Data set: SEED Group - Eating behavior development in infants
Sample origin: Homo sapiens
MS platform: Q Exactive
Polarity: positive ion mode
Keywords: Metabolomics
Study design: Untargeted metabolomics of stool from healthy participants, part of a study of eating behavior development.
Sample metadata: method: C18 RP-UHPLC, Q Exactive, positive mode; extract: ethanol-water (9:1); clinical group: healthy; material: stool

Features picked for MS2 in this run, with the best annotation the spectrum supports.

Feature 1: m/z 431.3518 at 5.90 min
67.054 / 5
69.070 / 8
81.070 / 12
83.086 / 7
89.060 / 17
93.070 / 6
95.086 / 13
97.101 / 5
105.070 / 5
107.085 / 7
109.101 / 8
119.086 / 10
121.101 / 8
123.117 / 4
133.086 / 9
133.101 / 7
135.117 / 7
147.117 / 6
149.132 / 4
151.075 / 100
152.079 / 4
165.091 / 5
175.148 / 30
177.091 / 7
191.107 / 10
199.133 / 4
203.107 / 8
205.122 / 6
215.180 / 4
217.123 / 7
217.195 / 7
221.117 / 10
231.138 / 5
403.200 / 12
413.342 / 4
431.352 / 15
Ion formula probably C28H47O3+. Confidence 0.81.
Annotated peaks: 67.054 C5H7+; 69.070 C5H9+; 81.070 C6H9+; 83.086 C6H11+; 93.070 C7H9+; 95.086 C7H11+; 97.101 C7H13+; 105.070 C8H9+; 107.085 C8H11+; 109.101 C8H13+; 119.086 C9H11+; 121.101 C9H13+; 123.117 C9H15+; 135.117 C10H15+; 147.117 C11H15+; 149.132 C11H17+; 151.075 C9H11O2+; 165.091 C10H13O2+; 175.148 C13H19+; 177.091 C11H13O2+; 191.107 C12H15O2+; 203.107 C13H15O2+; 205.122 C13H17O2+; 215.180 C16H23+; 217.123 C14H17O2+; 217.195 C16H25+; 221.117 C13H17O3+; 231.138 C15H19O2+; 431.352 C28H47O3+ (precursor)

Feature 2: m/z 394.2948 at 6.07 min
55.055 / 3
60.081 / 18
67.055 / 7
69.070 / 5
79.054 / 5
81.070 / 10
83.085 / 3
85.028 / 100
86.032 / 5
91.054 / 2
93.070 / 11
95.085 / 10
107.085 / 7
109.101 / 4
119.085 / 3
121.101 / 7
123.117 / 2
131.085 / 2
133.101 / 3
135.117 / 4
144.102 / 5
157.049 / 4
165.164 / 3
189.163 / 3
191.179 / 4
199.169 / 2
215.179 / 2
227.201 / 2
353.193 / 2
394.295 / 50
The ion is C23H40NO4+. Likely class: Fatty Acyls. Confidence 1.00.
Annotated peaks: 60.081 C3H10N+; 67.055 C5H7+; 69.070 C5H9+; 79.054 C6H7+; 81.070 C6H9+; 85.028 C4H5O2+; 93.070 C7H9+; 95.085 C7H11+; 107.085 C8H11+; 109.101 C8H13+; 121.101 C9H13+; 135.117 C10H15+; 144.102 C7H14NO2+; 394.295 C23H40NO4+ (precursor)

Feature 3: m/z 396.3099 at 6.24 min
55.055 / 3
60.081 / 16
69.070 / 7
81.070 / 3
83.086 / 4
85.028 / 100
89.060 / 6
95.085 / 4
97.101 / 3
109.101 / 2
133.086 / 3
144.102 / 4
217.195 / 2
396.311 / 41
The ion is C23H42NO4+. Confidence 1.00.
Annotated peaks: 60.081 C3H10N+; 69.070 C5H9+; 85.028 C4H5O2+; 396.311 C23H42NO4+ (precursor)

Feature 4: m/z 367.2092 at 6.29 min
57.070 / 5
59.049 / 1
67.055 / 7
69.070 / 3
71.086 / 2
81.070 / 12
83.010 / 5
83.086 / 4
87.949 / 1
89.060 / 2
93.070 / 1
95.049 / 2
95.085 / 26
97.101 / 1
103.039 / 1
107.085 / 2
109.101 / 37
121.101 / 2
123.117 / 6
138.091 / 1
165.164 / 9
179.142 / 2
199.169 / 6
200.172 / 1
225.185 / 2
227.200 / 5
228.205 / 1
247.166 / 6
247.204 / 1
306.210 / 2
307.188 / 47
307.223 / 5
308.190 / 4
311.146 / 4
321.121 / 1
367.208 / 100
Likely formula C18H32O6 ([M+Na]+, ion C18H32NaO6+). Confidence 0.99.
Annotated peaks: 57.070 C4H9+; 67.055 C5H7+; 69.070 C5H9+; 81.070 C6H9+; 83.010 C2H4NaO2+; 83.086 C6H11+; 95.085 C7H11+; 109.101 C8H13+; 123.117 C9H15+; 165.164 C12H21+; 199.169 C12H23O2+; 227.200 C14H27O2+; 247.166 C14H24NaO2+; 307.188 C16H28NaO4+ loss of C2H4O2; 311.146 C14H24NaO6+ loss of C4H8; 367.208 C18H32NaO6+ (precursor)

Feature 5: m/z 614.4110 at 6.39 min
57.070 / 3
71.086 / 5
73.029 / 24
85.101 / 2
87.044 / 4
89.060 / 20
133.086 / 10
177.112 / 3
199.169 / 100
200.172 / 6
Likely formula C29H56O12 ([M+NH4]+, ion C29H60NO12+). Confidence 0.99.
Annotated peaks: 71.086 C5H11+; 73.029 C3H5O2+; 87.044 C4H7O2+; 89.060 C4H9O2+; 199.169 C12H23O2+
Candidates for C29H56O12 [M+NH4]+, with the chance of each: CCCCCCCCCC(=O)OCCOCCOCCOCCOCCOCCOCCOCCOCCC(=O)O, p=0.21; CCCCCCCCCC(=O)OCCOCCOCCOCCOCCOCCOCCOCCOCC(=O)OC, p=0.19; other, p=0.60
